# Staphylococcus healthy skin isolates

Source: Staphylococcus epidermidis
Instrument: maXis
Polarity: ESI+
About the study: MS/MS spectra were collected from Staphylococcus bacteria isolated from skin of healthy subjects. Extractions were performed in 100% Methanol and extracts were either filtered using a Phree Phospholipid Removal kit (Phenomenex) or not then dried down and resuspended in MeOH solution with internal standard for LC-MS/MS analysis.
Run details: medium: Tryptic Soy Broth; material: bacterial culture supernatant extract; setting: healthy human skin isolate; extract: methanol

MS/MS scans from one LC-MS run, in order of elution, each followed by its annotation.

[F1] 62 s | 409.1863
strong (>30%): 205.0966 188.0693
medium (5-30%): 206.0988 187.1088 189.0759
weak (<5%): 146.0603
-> Composition C22H25N4O4+; not identified further. Class: Indoles and derivatives. Estimated probability 0.99.
Peak formulas, by exact mass: 146.0603 C9H8NO+ | 187.1088 C8H15N2O3+ | 188.0693 C11H10NO2+ | 189.0759 C9H9N4O+ | 205.0966 C11H13N2O2+

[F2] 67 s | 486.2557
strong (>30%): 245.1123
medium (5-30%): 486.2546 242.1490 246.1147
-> Composition C21H36N5O8+; not identified further. Estimated probability 1.00.
Peak formulas, by exact mass: 242.1490 C11H20N3O3+ | 245.1123 C10H17N2O5+ | 486.2546 C21H36N5O8+ (precursor)

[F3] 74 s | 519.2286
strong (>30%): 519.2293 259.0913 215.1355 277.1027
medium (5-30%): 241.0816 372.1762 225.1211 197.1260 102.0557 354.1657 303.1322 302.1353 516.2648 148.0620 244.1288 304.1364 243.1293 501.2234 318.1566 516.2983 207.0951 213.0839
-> Likely formula C21H34N4O11 ([M+H]+, ion C21H35N4O11+). Class: Polypeptides. Estimated probability 0.95.
Peak formulas, by exact mass: 102.0557 C4H8NO2+ | 148.0620 C5H10NO4+ | 207.0951 C7H15N2O5+ | 213.0839 C4H13N4O6+ | 241.0816 C10H13N2O5+ | 243.1293 C6H19N4O6+ | 244.1288 C10H18N3O4+ | 259.0913 C10H15N2O6+ | 277.1027 C10H17N2O7+ | 302.1353 C12H20N3O6+ | 303.1322 C11H19N4O6+ | 318.1566 C14H24NO7+ | 354.1657 C16H24N3O6+ | 372.1762 C16H26N3O7+ | 501.2234 C21H33N4O10+ | 519.2293 C21H35N4O11+ (precursor)

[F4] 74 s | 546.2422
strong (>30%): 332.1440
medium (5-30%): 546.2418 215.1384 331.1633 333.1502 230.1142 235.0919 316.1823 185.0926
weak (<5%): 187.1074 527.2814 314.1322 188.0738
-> Likely formula C22H35N5O11 ([M+H]+, ion C22H36N5O11+). Class: Polypeptides. Estimated probability 0.96.
Peak formulas, by exact mass: 185.0926 C8H13N2O3+ | 187.1074 C8H15N2O3+ | 215.1384 C10H19N2O3+ | 230.1142 C9H16N3O4+ | 235.0919 C8H15N2O6+ | 546.2418 C22H36N5O11+ (precursor)
Structure candidates for C22H35N5O11 [M+H]+, most likely first: CC(C)C(NC(=O)C(N)CC(=O)O)C(=O)N1CCCC1C(=O)NC(CO)C(=O)NC(CCC(=O)O)C(=O)O (in silico), p=0.11 | CC(C)C(N)C(=O)NC(CC(=O)O)C(=O)N1CCCC1C(=O)NC(CO)C(=O)NC(CCC(=O)O)C(=O)O (in silico), p=0.04 | other, p=0.85

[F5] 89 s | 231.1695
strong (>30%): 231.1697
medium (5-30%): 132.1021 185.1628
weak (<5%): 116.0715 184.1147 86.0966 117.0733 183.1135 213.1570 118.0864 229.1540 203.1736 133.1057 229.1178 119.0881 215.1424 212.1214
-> Composition C11H23N2O3+; not identified further. Class: Carboxylic acids and derivatives. Estimated probability 1.00.
Peak formulas, by exact mass: 86.0966 C5H12N+ | 116.0715 C5H10NO2+ | 118.0864 C5H12NO2+ | 132.1021 C6H14NO2+ | 183.1135 C9H15N2O2+ | 185.1628 C10H21N2O+ | 203.1736 C10H23N2O2+ | 213.1570 C11H21N2O2+ | 231.1697 C11H23N2O3+ (precursor)

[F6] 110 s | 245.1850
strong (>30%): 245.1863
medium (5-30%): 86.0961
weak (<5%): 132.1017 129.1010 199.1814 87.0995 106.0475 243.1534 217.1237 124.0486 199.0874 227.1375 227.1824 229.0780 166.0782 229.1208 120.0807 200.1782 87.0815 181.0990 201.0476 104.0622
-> Likely formula C12H24N2O3 ([M+H]+, ion C12H25N2O3+). Class: Carboxylic acids and derivatives. Estimated probability 0.90.
Peak formulas, by exact mass: 86.0961 C5H12N+ | 87.0815 C5H11O+ | 120.0807 C8H10N+ | 129.1010 C6H13N2O+ | 132.1017 C6H14NO2+ | 199.1814 C11H23N2O+ | 245.1863 C12H25N2O3+ (precursor)
Structure candidates for C12H24N2O3 [M+H]+, most likely first: Leucylleucine, CC(C)CC(N)C(=O)NC(CC(C)C)C(=O)O, p=0.26 | H-Leu-Ile-OH, CCC(C)C(NC(=O)C(N)CC(C)C)C(=O)O, p=0.13 | 2-(2-aminohexanoylamino)-4-methylpentanoic acid, CCCCC(N)C(=O)NC(CC(C)C)C(=O)O, p=0.04 | H-Ile-Leu-OH, CCC(C)C(N)C(=O)NC(CC(C)C)C(=O)O, p=0.03 | other, p=0.54

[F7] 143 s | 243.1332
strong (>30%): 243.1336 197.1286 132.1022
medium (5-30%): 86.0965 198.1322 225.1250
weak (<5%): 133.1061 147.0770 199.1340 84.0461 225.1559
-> Likely formula C11H18N2O4 ([M+H]+, ion C11H19N2O4+). Class: Carboxylic acids and derivatives. Estimated probability 0.81.
Peak formulas, by exact mass: 86.0965 C5H12N+ | 132.1022 C6H14NO2+ | 147.0770 C5H11N2O3+ | 197.1286 C10H17N2O2+ | 225.1250 C11H17N2O3+ | 243.1336 C11H19N2O4+ (precursor)
Structure candidates for C11H18N2O4 [M+H]+, most likely first: Pyroglutamylleucine, CC(C)CC(NC(=O)C1CCC(=O)N1)C(=O)O, p=0.43 | PyroglutamylIsoleucine, CCC(C)C(NC(=O)C1CCC(=O)N1)C(=O)O, p=0.09 | other, p=0.48

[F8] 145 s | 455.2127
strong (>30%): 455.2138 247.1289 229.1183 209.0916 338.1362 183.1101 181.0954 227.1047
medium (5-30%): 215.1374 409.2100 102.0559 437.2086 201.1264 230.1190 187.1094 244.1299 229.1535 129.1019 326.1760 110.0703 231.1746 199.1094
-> Composition C20H31N4O8+; not identified further. Estimated probability 0.94.
Peak formulas, by exact mass: 102.0559 C4H8NO2+ | 110.0703 C5H8N3+ | 129.1019 C6H13N2O+ | 181.0954 C9H13N2O2+ | 183.1101 C4H15N4O4+ | 201.1264 C14H17O+ | 209.0916 C10H13N2O3+ | 215.1374 C10H19N2O3+ | 229.1183 C10H17N2O4+ | 229.1535 C11H21N2O3+ | 231.1746 C16H23O+ | 244.1299 C10H18N3O4+ | 247.1289 C10H19N2O5+ | 338.1362 C15H20N3O6+ | 409.2100 C19H29N4O6+ | 455.2138 C20H31N4O8+ (precursor)

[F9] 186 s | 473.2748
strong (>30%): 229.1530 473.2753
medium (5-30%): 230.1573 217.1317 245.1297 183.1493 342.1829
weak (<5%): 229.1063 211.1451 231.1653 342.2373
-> Likely formula C25H36N4O5 ([M+H]+, ion C25H37N4O5+). Class: Polypeptides. Estimated probability 0.97.
Peak formulas, by exact mass: 183.1493 C10H19N2O+ | 229.1530 C11H21N2O3+ | 473.2753 C25H37N4O5+ (precursor)
Structure candidates for C25H36N4O5 [M+H]+, most likely first: CCC(C)C(NC(=O)C1CCCN1C(=O)C(Cc1ccccc1)NC(=O)C1CCCN1)C(=O)O (in silico), p=0.19 | CC(C)CC(NC(=O)C1CCCN1C(=O)C(Cc1ccccc1)NC(=O)C1CCCN1)C(=O)O (in silico), p=0.03 | other, p=0.78

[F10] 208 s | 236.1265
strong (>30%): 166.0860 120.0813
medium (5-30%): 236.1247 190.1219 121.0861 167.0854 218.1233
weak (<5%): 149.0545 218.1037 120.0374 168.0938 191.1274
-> Ion formula probably C13H18NO3+. Class: Carboxylic acids and derivatives. Estimated probability 0.81.
Peak formulas, by exact mass: 120.0813 C8H10N+ | 166.0860 C9H12NO2+ | 190.1219 C12H16NO+
Structure candidates for C13H17NO3 [M+H]+, most likely first: 2-(2-methylpropanoylamino)-3-phenylpropanoic acid, CC(C)C(=O)NC(Cc1ccccc1)C(=O)O, p=0.29 | Phe-C4:0, CCCC(=O)NC(Cc1ccccc1)C(=O)O, p=0.16 | other, p=0.55

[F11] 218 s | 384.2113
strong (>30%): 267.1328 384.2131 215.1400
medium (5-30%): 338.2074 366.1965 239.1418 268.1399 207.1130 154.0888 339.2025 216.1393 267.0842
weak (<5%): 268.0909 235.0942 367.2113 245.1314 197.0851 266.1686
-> Likely formula C18H29N3O6 ([M+H]+, ion C18H30N3O6+). Estimated probability 0.92.
Peak formulas, by exact mass: 207.1130 C11H15N2O2+ | 215.1400 C10H19N2O3+ | 216.1393 C14H18NO+ | 239.1418 C17H19O+ | 267.0842 C13H15O6+ | 267.1328 C13H19N2O4+ | 268.0909 C11H14N3O5+ | 338.2074 C17H28N3O4+ | 384.2131 C18H30N3O6+ (precursor)

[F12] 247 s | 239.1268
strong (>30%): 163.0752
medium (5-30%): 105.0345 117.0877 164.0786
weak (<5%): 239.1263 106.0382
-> Likely formula C13H18O4 ([M+H]+, ion C13H19O4+). Class: Benzene and substituted derivatives. Estimated probability 1.00.
Peak formulas, by exact mass: 105.0345 C7H5O+ | 163.0752 C10H11O2+ | 239.1263 C13H19O4+ (precursor)
Structure candidates for C13H18O4 [M+H]+, most likely first: 1-(2-hydroxypropoxy)propan-2-yl benzoate, CC(O)COCC(C)OC(=O)c1ccccc1, p=0.30 | 3-(3-hydroxypropoxy)propyl benzoate, O=C(OCCCOCCCO)c1ccccc1, p=0.12 | 2-(2-hydroxypropoxy)propyl benzoate, CC(O)COC(C)COC(=O)c1ccccc1, p=0.06 | 1-(1-hydroxypropan-2-yloxy)propan-2-yl benzoate, CC(CO)OCC(C)OC(=O)c1ccccc1, p=0.06 | 2-(1-hydroxypropan-2-yloxy)propyl benzoate, CC(CO)OC(C)COC(=O)c1ccccc1, p=0.03 | other, p=0.43

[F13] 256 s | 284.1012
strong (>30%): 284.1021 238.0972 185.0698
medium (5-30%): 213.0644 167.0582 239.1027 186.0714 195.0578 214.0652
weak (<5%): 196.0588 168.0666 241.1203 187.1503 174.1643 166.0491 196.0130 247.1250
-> Likely formula C15H13N3O3 ([M+H]+, ion C15H14N3O3+). Estimated probability 0.95.
Peak formulas, by exact mass: 168.0666 C8H10NO3+ | 185.0698 C11H9N2O+ | 213.0644 C12H9N2O2+ | 238.0972 C14H12N3O+ | 284.1021 C15H14N3O3+ (precursor)
Structure candidates for C15H13N3O3 [M+H]+, most likely first: 2-(9H-pyrido[3,4-b]indole-3-carbonylamino)propanoic acid, CC(NC(=O)c1cc2c(cn1)[nH]c1ccccc12)C(=O)O, p=0.29 | CC(NC(=O)c1nccc2c1[nH]c1ccccc12)C(=O)O (in silico), p=0.15 | other, p=0.56

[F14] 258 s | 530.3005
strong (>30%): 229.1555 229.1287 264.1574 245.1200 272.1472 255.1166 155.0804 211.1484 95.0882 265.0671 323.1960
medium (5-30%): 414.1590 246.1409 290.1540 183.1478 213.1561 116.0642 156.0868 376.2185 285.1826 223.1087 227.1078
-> No annotation.

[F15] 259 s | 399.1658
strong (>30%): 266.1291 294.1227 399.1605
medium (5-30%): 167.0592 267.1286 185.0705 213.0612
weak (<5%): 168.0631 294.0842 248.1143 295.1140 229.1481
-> Likely formula C20H22N4O5 ([M+H]+, ion C20H23N4O5+). Estimated probability 0.93.
Peak formulas, by exact mass: 167.0592 C11H7N2+ | 185.0705 C11H9N2O+ | 213.0612 C7H9N4O4+ | 266.1291 C16H16N3O+ | 294.0842 C16H12N3O3+ | 294.1227 C17H16N3O2+
Structure candidates for C20H22N4O5 [M+H]+, most likely first: CC(C)C(NC(=O)c1cc2c(cn1)[nH]c1ccccc12)C(=O)NC(CO)C(=O)O (in silico), p=0.22 | other, p=0.78

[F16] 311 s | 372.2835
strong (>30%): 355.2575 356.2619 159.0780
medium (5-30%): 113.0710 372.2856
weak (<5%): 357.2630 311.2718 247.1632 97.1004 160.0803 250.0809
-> Likely formula C19H37N3O4 ([M+H]+, ion C19H38N3O4+). Class: Carboxylic acids and derivatives. Estimated probability 0.94.
Peak formulas, by exact mass: 97.1004 C7H13+ | 113.0710 C5H9N2O+ | 247.1632 C11H23N2O4+ | 311.2718 C18H35N2O2+ | 355.2575 C19H35N2O4+ | 372.2856 C19H38N3O4+ (precursor)

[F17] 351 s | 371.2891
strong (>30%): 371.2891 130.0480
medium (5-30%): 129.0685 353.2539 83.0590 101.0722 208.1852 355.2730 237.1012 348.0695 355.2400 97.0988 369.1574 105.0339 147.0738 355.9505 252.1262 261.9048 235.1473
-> Composition C20H39N2O4+; not identified further. Estimated probability 0.93.
Peak formulas, by exact mass: 83.0590 C4H7N2+ | 101.0722 C4H9N2O+ | 105.0339 C7H5O+ | 129.0685 C10H9+ | 130.0480 C5H8NO3+ | 371.2891 C20H39N2O4+ (precursor)

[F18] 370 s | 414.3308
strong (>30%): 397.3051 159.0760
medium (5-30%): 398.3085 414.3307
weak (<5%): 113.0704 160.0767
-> Likely formula C22H43N3O4 ([M+H]+, ion C22H44N3O4+). Class: Carboxylic acids and derivatives. Estimated probability 0.98.
Peak formulas, by exact mass: 113.0704 C5H9N2O+ | 159.0760 C6H11N2O3+ | 397.3051 C22H41N2O4+ | 414.3307 C22H44N3O4+ (precursor)
Structure candidates for C22H43N3O4 [M+H]+, most likely first: Citrulline-C16:0, CCCCCCCCCCCCCCCC(=O)NC(CCCNC(N)=O)C(=O)O (in silico), p=0.17 | other, p=0.83

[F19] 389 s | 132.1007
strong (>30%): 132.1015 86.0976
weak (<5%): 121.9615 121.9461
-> Likely formula C6H13NO2 ([M+H]+, ion C6H14NO2+). Class: Carboxylic acids and derivatives. Estimated probability 0.92.
Peak formulas, by exact mass: 86.0976 C5H12N+ | 132.1015 C6H14NO2+ (precursor)
Structure candidates for C6H13NO2 [M+H]+, most likely first: Isoleucine, CCC(C)C(N)C(=O)O, p=0.30 | Leucine, CC(C)CC(N)C(=O)O, p=0.04 | other, p=0.66

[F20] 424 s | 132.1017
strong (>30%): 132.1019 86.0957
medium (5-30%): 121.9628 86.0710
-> Likely formula C6H13NO2 ([M+H]+, ion C6H14NO2+). Class: Carboxylic acids and derivatives. Estimated probability 0.95.
Peak formulas, by exact mass: 86.0957 C5H12N+ | 132.1019 C6H14NO2+ (precursor)
Structure candidates for C6H13NO2 [M+H]+, most likely first: Isoleucine, CCC(C)C(N)C(=O)O, p=0.30 | Leucine, CC(C)CC(N)C(=O)O, p=0.05 | other, p=0.65

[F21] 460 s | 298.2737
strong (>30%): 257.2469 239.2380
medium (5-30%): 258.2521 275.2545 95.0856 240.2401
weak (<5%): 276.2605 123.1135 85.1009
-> Composition C18H36NO2+; not identified further. Estimated probability 0.95.
Peak formulas, by exact mass: 95.0856 C7H11+ | 239.2380 C16H31O+ | 257.2469 C16H33O2+

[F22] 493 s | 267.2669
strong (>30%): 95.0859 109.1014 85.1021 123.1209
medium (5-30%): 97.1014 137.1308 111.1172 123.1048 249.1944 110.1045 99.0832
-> Composition C18H35O+; not identified further. Estimated probability 1.00.
Peak formulas, by exact mass: 85.1021 C6H13+ | 95.0859 C7H11+ | 97.1014 C7H13+ | 109.1014 C8H13+ | 111.1172 C8H15+ | 137.1308 C10H17+

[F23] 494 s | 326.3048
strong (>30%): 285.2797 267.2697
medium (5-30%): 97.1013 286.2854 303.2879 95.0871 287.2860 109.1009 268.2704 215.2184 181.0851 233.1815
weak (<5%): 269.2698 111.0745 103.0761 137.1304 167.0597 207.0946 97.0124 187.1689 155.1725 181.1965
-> Composition C20H40NO2+; not identified further. Estimated probability 0.99.
Peak formulas, by exact mass: 95.0871 C7H11+ | 97.1013 C7H13+ | 103.0761 C5H11O2+ | 109.1009 C8H13+ | 267.2697 C18H35O+ | 285.2797 C18H37O2+
